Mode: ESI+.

spec = Spectrum(spectrum_id="S1", precursor=458.3329, precursor_charge="1+", Mz=[75.0444, 87.0442, 89.0599, 97.0649, 99.0806, 101.0598, 103.0755, 113.0598, 115.0755, 117.0547, 117.0911, 131.0704, 133.0860, 147.1017, 161.0811, 161.1174, 173.1175, 175.1331, 191.1279, 205.1436, 249.1700, 441.3089], intensity=[10, 4, 32, 3, 4, 7, 29, 4, 12, 100, 11, 14, 28, 17, 15, 7, 8, 3, 11, 4, 4, 7], ion=["C3H7O2+", "C4H7O2+", "C4H9O2+", "", "C6H11O+", "C5H9O2+", "C5H11O2+", "", "C6H11O2+", "C5H9O3+", "C6H13O2+", "C6H11O3+", "", "C7H15O3+", "C7H13O4+", "C8H17O3+", "C9H17O3+", "", "C9H19O4+", "C10H21O4+", "C12H25O5+", ""])
Annotation: C21H48NO9+; most likely C21H44O9 as [M+NH4]+. No structure assigned. It comes off at 352 s.

spec = Spectrum(spectrum_id="S2", precursor=303.1345, precursor_charge="1+", Mz=[212.1075, 214.1239, 228.0888, 229.1011, 229.1341, 243.1138, 257.1288, 259.1450, 285.1237, 303.1338], intensity=[3, 3, 2, 2, 19, 10, 100, 3, 38, 16], ion=["", "", "", "", "C14H17N2O+ (C2H2O3 lost)", "C14H15N2O2+ (C2H4O2 lost)", "C15H17N2O2+ (CH2O2 lost)", "", "C16H17N2O3+ (H2O lost)", "precursor"])
Annotation: Ion formula C16H19N2O4+; adduct and structure open. It comes off at 353 s.

spec = Spectrum(spectrum_id="S3", precursor=546.3126, precursor_charge="1+", Mz=[87.0443, 89.0599, 99.0442, 101.0599, 103.0391, 115.0756, 117.0548, 131.0705, 133.0861, 161.0811, 175.0969, 546.3148], intensity=[47, 7, 44, 3, 7, 5, 100, 26, 5, 11, 6, 5], ion=["C4H7O2+", "C4H9O2+", "C5H7O2+", "", "C4H7O3+", "C6H11O2+", "C5H9O3+", "C6H11O3+", "", "C7H13O4+", "C8H15O4+", "precursor"])
Annotation: C23H48NO13+; most likely C23H44O13 as [M+NH4]+. No structure assigned. Class: Carboxylic acids and derivatives. It comes off at 354 s.
Possible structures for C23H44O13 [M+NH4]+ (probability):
  COC(=O)CCOCCOCCOCCOCCOCCOCCOCCOCCOCCC(=O)O, p=0.18
  COC(=O)CCOCCOCCOCCOCCOCCOCCOCCOCCOCC(=O)OC, p=0.06
  none of these, p=0.76

spec = Spectrum(spectrum_id="S4", precursor=286.2017, precursor_charge="1+", Mz=[85.0286, 97.1013, 99.0442, 104.0707, 125.0963, 144.1021, 172.1335, 227.1282, 251.1282, 254.1866, 269.1389, 286.2036], intensity=[100, 5, 2, 3, 3, 3, 2, 14, 3, 10, 3, 47], ion=["C4H5O2+", "C7H13+", "", "", "", "", "", "C12H19O4+ (C3H9N lost)", "", "", "", "precursor"])
Annotation: Level 3: CAR 8:1 | C15H27NO4 | [M+H]+. It comes off at 354 s.

spec = Spectrum(spectrum_id="S5", precursor=335.1606, precursor_charge="1+", Mz=[83.0857, 107.0858, 126.0915, 136.0757, 151.0756, 187.1117, 212.1070, 214.1241, 229.0974, 229.1339, 243.1141, 243.1385, 257.1289, 259.1455, 271.1342, 271.1696, 275.1375, 285.1238, 289.1492, 303.1344, 317.1425, 317.1767], intensity=[2, 2, 7, 3, 2, 2, 3, 3, 2, 9, 15, 2, 94, 4, 3, 2, 4, 100, 3, 58, 4, 2], ion=["", "", "C7H12NO+", "", "", "", "", "", "", "C14H17N2O+", "C14H15N2O2+ (C3H8O3 lost)", "", "C15H17N2O2+ (C2H6O3 lost)", "", "", "", "", "C16H17N2O3+ (CH6O2 lost)", "", "C16H19N2O4+ (CH4O lost)", "", ""])
Annotation: C17H23N2O5+; most likely C17H22N2O5 as [M+H]+. No structure assigned. It comes off at 354 s.

spec = Spectrum(spectrum_id="S6", precursor=428.2501, precursor_charge="1+", Mz=[87.0442, 101.0598, 103.0390, 115.0755, 117.0547, 131.0704, 161.0810, 428.2504], intensity=[3, 53, 3, 2, 100, 7, 11, 2], ion=["", "C5H9O2+", "", "", "C5H9O3+", "C6H11O3+", "C7H13O4+", "precursor"])
Annotation: C18H38NO10+; most likely C18H34O10 as [M+NH4]+. No structure assigned. It comes off at 355 s.
Possible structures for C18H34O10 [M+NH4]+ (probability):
  COC(=O)COCCOCCOCCOCCOCCOCCOCC(C)=O (in silico), p=0.07
  CCOC(=O)CCOCCOCCOCCOCCOCCOCC(=O)OC, p=0.06
  none of these, p=0.87

spec = Spectrum(spectrum_id="S7", precursor=384.2600, precursor_charge="1+", Mz=[81.0702, 87.0443, 89.0599, 97.0650, 99.0442, 101.0599, 115.0755, 117.0548, 117.0912, 129.0913, 131.0705, 133.0861, 141.0911, 145.0861, 161.0812, 175.0971, 175.1332, 303.1599, 331.1550, 335.2073, 349.1654, 367.2336], intensity=[3, 10, 16, 4, 6, 20, 10, 100, 19, 12, 14, 15, 9, 5, 3, 7, 6, 3, 3, 7, 4, 6], ion=["", "C4H7O2+", "C4H9O2+", "", "C5H7O2+", "C5H9O2+", "C6H11O2+", "C5H9O3+", "C6H13O2+", "C7H13O2+", "C6H11O3+", "", "C8H13O2+", "C7H13O3+", "", "C8H15O4+", "C9H19O3+", "", "", "C16H31O7+ (CH7NO lost)", "", "C17H35O8+ (NH3 lost)"])
Annotation: C17H38NO8+; most likely C17H34O8 as [M+NH4]+. No structure assigned. Class: Carboxylic acids and derivatives. It comes off at 355 s.

spec = Spectrum(spectrum_id="S8", precursor=223.1445, precursor_charge="1+", Mz=[83.0857, 96.0444, 98.0601, 107.0856, 109.1013, 119.0857, 121.1013, 122.0602, 126.0914, 135.0806, 136.0758, 145.1013, 149.0963, 150.0915, 159.1170, 163.1118, 177.0914, 177.1273, 178.1228, 205.1227, 206.1178, 223.1446], intensity=[8, 7, 17, 2, 1, 1, 1, 1, 22, 1, 9, 2, 2, 8, 2, 3, 1, 2, 8, 3, 2, 100], ion=["C6H11+", "C5H6NO+", "C5H8NO+", "C8H11+", "C8H13+", "C9H11+", "C9H13+", "C7H8NO+", "C7H12NO+ (C5H7NO lost)", "C9H11O+ (C3H8N2O lost)", "C8H10NO+ (C4H9NO lost)", "C11H13+ (CH6N2O2 lost)", "C10H13O+ (C2H6N2O lost)", "C9H12NO+ (C3H7NO lost)", "", "C11H15O+ (CH4N2O lost)", "C11H13O2+ (CH6N2 lost)", "", "C11H16NO+ (CH3NO lost)", "", "C12H16NO2+ (NH3 lost)", "precursor"])
Annotation: Ion formula C12H19N2O2+; adduct and structure open. It comes off at 356 s.

spec = Spectrum(spectrum_id="S9", precursor=502.3228, precursor_charge="1+", Mz=[83.0494, 87.0442, 89.0599, 101.0599, 103.0755, 117.0548, 117.0911, 127.0755, 131.0705, 133.0861, 147.1017, 161.0812, 161.1174, 175.0967, 177.1125, 191.1282, 205.1436], intensity=[4, 5, 25, 5, 15, 100, 3, 2, 26, 12, 10, 10, 3, 2, 2, 3, 3], ion=["C5H7O+", "C4H7O2+", "C4H9O2+", "C5H9O2+", "C5H11O2+", "C5H9O3+", "", "", "C6H11O3+", "", "C7H15O3+", "C7H13O4+", "", "", "", "", ""])
Annotation: C22H48NO11+; most likely C22H44O11 as [M+NH4]+. No structure assigned. It comes off at 356 s.
Possible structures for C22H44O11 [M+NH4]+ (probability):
  COC(=O)COCCOCCOCCOCCOCCOCCOCCOCCOC(C)C, p=0.23
  CCOCCOCCOCCOCCOCCOCCOCCOCCOCCC(=O)OC, p=0.18
  CCOC(=O)CCOCCOCCOCCOCCOCCOCCOCCOCCOC, p=0.09
  none of these, p=0.50

spec = Spectrum(spectrum_id="S10", precursor=202.1440, precursor_charge="1+", Mz=[86.0965, 128.1070, 160.1333, 170.1176, 202.1437], intensity=[100, 82, 27, 91, 4], ion=["C5H12N+", "C7H14NO+ (C3H6O2 lost)", "C8H18NO2+ (C2H2O lost)", "C9H16NO2+ (CH4O lost)", "precursor"])
Annotation: Ion formula C10H20NO3+; adduct and structure open. Class: Carboxylic acids and derivatives. It comes off at 357 s.

spec = Spectrum(spectrum_id="S11", precursor=216.1962, precursor_charge="1+", Mz=[90.0550, 104.0707, 142.1592, 174.9868, 184.1334, 198.2218, 216.1961], intensity=[2, 21, 72, 2, 2, 15, 100], ion=["", "C4H10NO2+", "C9H20N+ (C3H6O2 lost)", "", "", "", "precursor"])
Annotation: C12H26NO2+; most likely C12H25NO2 as [M+H]+. No structure assigned. Class: Carboxylic acids and derivatives. It comes off at 358 s.

spec = Spectrum(spectrum_id="S12", precursor=590.3391, precursor_charge="1+", Mz=[87.0443, 89.0599, 99.0442, 101.0598, 103.0391, 115.0755, 117.0548, 131.0704, 133.0860, 161.0811, 175.0967, 590.3417], intensity=[51, 9, 36, 3, 5, 6, 100, 26, 6, 10, 6, 5], ion=["C4H7O2+", "C4H9O2+", "C5H7O2+", "", "C4H7O3+", "C6H11O2+", "C5H9O3+", "C6H11O3+", "", "C7H13O4+", "C8H15O4+", "precursor"])
Annotation: C25H52NO14+; most likely C25H48O14 as [M+NH4]+. No structure assigned. Class: Carboxylic acids and derivatives. It comes off at 362 s.
Possible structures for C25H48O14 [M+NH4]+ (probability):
  COC(=O)CCOCCOCCOCCOCCOCCOCCOCCOCCOCCOCCC(=O)O, p=0.26
  CC(=O)OCCOCCOCCOCCOCCOCCOCCOCCOCCOCCOCCC(=O)O, p=0.05
  COC(=O)CCOCCOCCOCCOCCOCCOCCOCCOCCOCCOCC(=O)OC, p=0.03
  none of these, p=0.66

spec = Spectrum(spectrum_id="S13", precursor=309.1912, precursor_charge="1+", Mz=[83.0858, 87.0442, 89.0599, 101.0963, 103.0391, 103.0754, 107.0703, 117.0911, 121.0860, 131.0704, 133.0860, 145.1022, 145.1224, 147.0654, 147.1017, 189.1487, 207.1224, 231.1374, 245.1539, 273.1487, 291.1237, 291.1596], intensity=[6, 17, 53, 16, 100, 69, 3, 3, 8, 6, 10, 3, 12, 6, 6, 3, 5, 3, 3, 3, 3, 4], ion=["C6H11+", "C4H7O2+", "C4H9O2+", "C6H13O+", "C4H7O3+", "C5H11O2+", "", "", "C5H13O3+", "C6H11O3+", "", "", "C8H17O2+", "C6H11O4+", "C7H15O3+", "", "C9H19O5+", "", "", "", "", ""])
Annotation: C14H29O7+; most likely C14H28O7 as [M+H]+. No structure assigned. It comes off at 362 s.

spec = Spectrum(spectrum_id="S14", precursor=294.1917, precursor_charge="1+", Mz=[85.0651, 87.0442, 97.0650, 101.0599, 102.0631, 115.0755, 132.0809, 145.0861, 195.0918, 234.1120, 276.1263, 276.1614, 276.1968], intensity=[3, 10, 4, 4, 2, 20, 2, 100, 3, 2, 3, 5, 3], ion=["", "C4H7O2+", "C6H9O+", "C5H9O2+", "", "C6H11O2+", "", "C7H13O3+", "", "", "", "", ""])
Annotation: C13H28NO6+; most likely C13H24O6 as [M+NH4]+. No structure assigned. It comes off at 363 s.

spec = Spectrum(spectrum_id="S15", precursor=472.2761, precursor_charge="1+", Mz=[101.0598, 103.0390, 117.0547, 131.0704, 161.0811, 472.2766], intensity=[51, 3, 100, 4, 11, 3], ion=["C5H9O2+", "", "C5H9O3+", "", "C7H13O4+", "precursor"])
Annotation: C20H42NO11+; most likely C20H38O11 as [M+NH4]+. No structure assigned. It comes off at 365 s.
Possible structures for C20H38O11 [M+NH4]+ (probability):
  CCOC(=O)CCOCCOCCOCCOCCOCCOCCOCC(=O)OC, p=0.12
  COC(=O)COCCOCCOCCOCCOCCOCCOCCOCC(C)=O (in silico), p=0.05
  COC(=O)CCCOCCOCCOCCOCCOCCOCCOCC(=O)OC (in silico), p=0.03
  none of these, p=0.80

spec = Spectrum(spectrum_id="S16", precursor=285.1812, precursor_charge="1+", Mz=[81.0701, 83.0606, 83.0857, 84.0446, 87.0442, 91.0543, 95.0857, 97.1013, 107.0857, 116.0707, 119.0856, 125.0963, 130.0501, 133.1013, 142.0501, 142.1229, 143.0817, 144.0657, 161.0924, 207.1018, 268.1546, 285.1815], intensity=[3, 12, 3, 31, 5, 30, 2, 10, 3, 4, 2, 18, 2, 2, 4, 10, 31, 100, 9, 2, 3, 5], ion=["", "C4H7N2+", "", "C4H6NO+", "C4H7O2+", "C7H7+", "", "C7H13+", "", "C5H10NO2+", "", "C8H13O+", "", "", "C6H8NO3+", "C8H16NO+", "C6H11N2O2+", "C6H10NO3+", "C6H13N2O3+", "", "", "precursor"])
Annotation: C14H25N2O4+; most likely C14H24N2O4 as [M+H]+. No structure assigned. Class: Carboxylic acids and derivatives. It comes off at 366 s.
Possible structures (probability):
  CCCCCC=CC(=O)NC(CCC(N)=O)C(=O)OC as [M+H]+ (in silico), p=0.15
  CCCCCC(O)CC(=O)NC(CCC(N)=O)C(=O)OC as [M+H-H2O]+ (in silico), p=0.05
  none of these, p=0.80

spec = Spectrum(spectrum_id="S17", precursor=546.3852, precursor_charge="1+", Mz=[87.0443, 89.0599, 101.0599, 103.0755, 115.0755, 117.0548, 117.0912, 131.0705, 133.0861, 145.0862, 147.1018, 161.0812, 161.1174, 175.0970, 177.1125, 191.1282, 205.1437], intensity=[9, 64, 9, 25, 3, 100, 4, 21, 28, 3, 23, 10, 4, 3, 4, 7, 4], ion=["C4H7O2+", "C4H9O2+", "C5H9O2+", "C5H11O2+", "", "C5H9O3+", "", "C6H11O3+", "", "", "C7H15O3+", "C7H13O4+", "C8H17O3+", "", "C8H17O4+", "C9H19O4+", ""])
Annotation: C25H56NO11+; most likely C25H52O11 as [M+NH4]+. No structure assigned. Class: Organooxygen compounds. It comes off at 366 s.

spec = Spectrum(spectrum_id="S18", precursor=326.2179, precursor_charge="1+", Mz=[87.0443, 87.0808, 89.0599, 103.0391, 103.0756, 107.0857, 115.0755, 117.0549, 131.0704, 131.1069, 133.0859, 145.1225, 231.1022, 245.1177, 263.1286, 273.1493, 291.1233, 291.1599, 294.1362, 308.1564, 309.1331, 309.1966], intensity=[11, 9, 42, 47, 48, 9, 12, 100, 13, 15, 11, 12, 9, 12, 11, 10, 18, 19, 9, 8, 14, 13], ion=["C4H7O2+", "C5H11O+", "C4H9O2+", "C4H7O3+", "C5H11O2+", "C8H11+", "C6H11O2+", "C5H9O3+", "C6H11O3+", "C7H15O2+", "", "C8H17O2+", "", "", "", "", "", "", "", "", "", ""])
Annotation: C14H32NO7+; most likely C14H28O7 as [M+NH4]+. No structure assigned. It comes off at 368 s.
Possible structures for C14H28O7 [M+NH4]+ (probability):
  2-[2-[2-[2-(2-butoxyethoxy)ethoxy]ethoxy]ethoxy]acetic acid, CCCCOCCOCCOCCOCCOCC(=O)O, p=0.20
  none of these, p=0.80

spec = Spectrum(spectrum_id="S19", precursor=302.1968, precursor_charge="1+", Mz=[87.0443, 89.0599, 91.0544, 100.0758, 107.0705, 115.0755, 119.0859, 133.1013, 135.0807, 175.0968, 184.1700, 185.1734, 207.1019, 217.1232, 221.1184, 221.1542, 235.1335, 249.1491, 267.1242, 267.1599, 284.1296, 285.1699], intensity=[18, 6, 100, 4, 10, 3, 2, 2, 8, 8, 9, 18, 3, 3, 2, 2, 3, 4, 3, 5, 3, 14], ion=["C4H7O2+", "C4H9O2+", "C7H7+", "", "C4H11O3+", "", "", "", "C9H11O+", "C8H15O4+", "C11H22NO+", "", "", "", "", "", "", "C15H21O3+ (2 H2O + NH3 lost)", "", "C15H23O4+ (H2O + NH3 lost)", "", "C15H25O5+ (NH3 lost)"])
Annotation: Ion formula C15H28NO5+; adduct and structure open. It comes off at 369 s.

spec = Spectrum(spectrum_id="S20", precursor=634.3657, precursor_charge="1+", Mz=[87.0443, 89.0599, 99.0443, 101.0599, 103.0391, 103.0756, 115.0756, 117.0548, 131.0705, 133.0862, 161.0812, 175.0969, 634.3715], intensity=[53, 11, 32, 4, 6, 2, 6, 100, 27, 6, 11, 7, 6], ion=["C4H7O2+", "C4H9O2+", "C5H7O2+", "C5H9O2+", "C4H7O3+", "", "C6H11O2+", "C5H9O3+", "C6H11O3+", "", "C7H13O4+", "C8H15O4+", "precursor"])
Annotation: C27H56NO15+; most likely C27H52O15 as [M+NH4]+. No structure assigned. Class: Carboxylic acids and derivatives. It comes off at 369 s.
Possible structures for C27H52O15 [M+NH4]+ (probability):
  COC(=O)CCOCCOCCOCCOCCOCCOCCOCCOCCOCCOCCOCCC(=O)O, p=0.23
  COC(=O)CCOCCOCCOCCOCCOCCOCCOCCOCCOCCOCCOCC(=O)OC, p=0.20
  CC(=O)OCCOCCOCCOCCOCCOCCOCCOCCOCCOCCOCCOCCC(=O)O, p=0.06
  none of these, p=0.51

spec = Spectrum(spectrum_id="S21", precursor=288.1811, precursor_charge="1+", Mz=[89.0598, 91.0543, 93.0699, 95.0492, 103.0542, 119.0492, 121.0648, 133.0860, 147.0805, 165.0912, 177.1123, 183.1018, 209.1173, 271.1542], intensity=[46, 4, 17, 5, 2, 2, 100, 22, 6, 42, 4, 3, 9, 34], ion=["C4H9O2+", "C7H7+", "C7H9+", "C6H7O+", "", "", "C8H9O+", "", "C10H11O+", "", "C8H17O4+", "", "C12H17O3+ (C2H9NO2 lost)", "C14H23O5+ (NH3 lost)"])
Annotation: Ion formula C14H26NO5+; adduct and structure open. Class: Phenol ethers. It comes off at 369 s.

spec = Spectrum(spectrum_id="S22", precursor=316.2124, precursor_charge="1+", Mz=[83.0494, 93.0700, 95.0857, 99.0443, 107.0857, 117.0549, 121.0650, 127.0756, 165.0913, 203.1070, 221.1179, 235.1336, 249.1125, 253.1442, 255.2157, 263.1284, 263.1643, 267.1233, 271.1560, 281.1389, 281.1751, 299.1510], intensity=[25, 15, 18, 28, 16, 69, 21, 100, 16, 21, 19, 24, 19, 20, 16, 25, 19, 15, 19, 38, 17, 22], ion=["C5H7O+", "C7H9+", "C7H11+", "C5H7O2+", "C8H11+", "C5H9O3+", "C8H9O+", "C7H11O2+", "C10H13O2+", "C13H15O2+", "C13H17O3+ (C3H13NO2 lost)", "C14H19O3+ (C2H11NO2 lost)", "", "C14H21O4+ (C2H9NO lost)", "", "", "C16H23O3+ (2 H2O + NH3 lost)", "", "", "", "C16H25O4+ (H2O + NH3 lost)", ""])
Annotation: C16H30NO5+; most likely C16H26O5 as [M+NH4]+. No structure assigned. It comes off at 371 s.

spec = Spectrum(spectrum_id="S23", precursor=516.3024, precursor_charge="1+", Mz=[101.0599, 103.0391, 117.0548, 131.0704, 161.0811, 516.3041], intensity=[54, 3, 100, 2, 11, 3], ion=["C5H9O2+", "", "C5H9O3+", "", "C7H13O4+", "precursor"])
Annotation: C22H46NO12+; most likely C22H42O12 as [M+NH4]+. No structure assigned. Class: Carboxylic acids and derivatives. It comes off at 373 s.
Possible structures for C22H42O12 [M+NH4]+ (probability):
  CCOC(=O)CCOCCOCCOCCOCCOCCOCCOCCOCC(=O)OC, p=0.06
  COC(=O)COCCOCCOCCOCCOCCOCCOCCOCCOCC(C)=O (in silico), p=0.05
  COC(=O)CCCOCCOCCOCCOCCOCCOCCOCCOCC(=O)OC (in silico), p=0.03
  none of these, p=0.86

spec = Spectrum(spectrum_id="S24", precursor=265.2015, precursor_charge="1+", Mz=[83.0858, 87.0443, 87.0807, 89.0599, 101.0963, 103.0755, 107.0704, 117.0912, 133.0861, 142.1229, 145.1024, 145.1225, 159.1171, 173.1326, 187.1121, 189.1488, 201.1276, 205.1225, 207.1590, 219.1382, 247.1324, 265.2021], intensity=[19, 8, 3, 100, 60, 10, 3, 7, 13, 4, 3, 19, 3, 2, 3, 13, 4, 3, 3, 5, 6, 8], ion=["C6H11+", "C4H7O2+", "", "C4H9O2+", "C6H13O+", "C5H11O2+", "", "C6H13O2+", "", "", "", "C8H17O2+", "", "", "", "C10H21O3+ (C3H8O2 lost)", "", "", "", "", "", "precursor"])
Annotation: Ion formula C13H29O5+; adduct and structure open. Class: Organooxygen compounds. It comes off at 373 s.

spec = Spectrum(spectrum_id="S25", precursor=312.2175, precursor_charge="1+", Mz=[81.0701, 85.0286, 93.0700, 123.1169, 144.1020, 151.1119, 169.1225, 253.1437, 312.2174], intensity=[9, 100, 6, 54, 3, 8, 5, 22, 88], ion=["C6H9+", "C4H5O2+", "C7H9+", "C9H15+", "", "C10H15O+", "C10H17O2+", "C14H21O4+ (C3H9N lost)", "precursor"])
Annotation: acylcarnitine; CAR 10:2; C17H29NO4; [M+H]+. The chain is known only by its carbons and double bonds. It comes off at 374 s.

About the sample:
Source given for the study: environmental samples
Instrument: Q Exactive
Preparation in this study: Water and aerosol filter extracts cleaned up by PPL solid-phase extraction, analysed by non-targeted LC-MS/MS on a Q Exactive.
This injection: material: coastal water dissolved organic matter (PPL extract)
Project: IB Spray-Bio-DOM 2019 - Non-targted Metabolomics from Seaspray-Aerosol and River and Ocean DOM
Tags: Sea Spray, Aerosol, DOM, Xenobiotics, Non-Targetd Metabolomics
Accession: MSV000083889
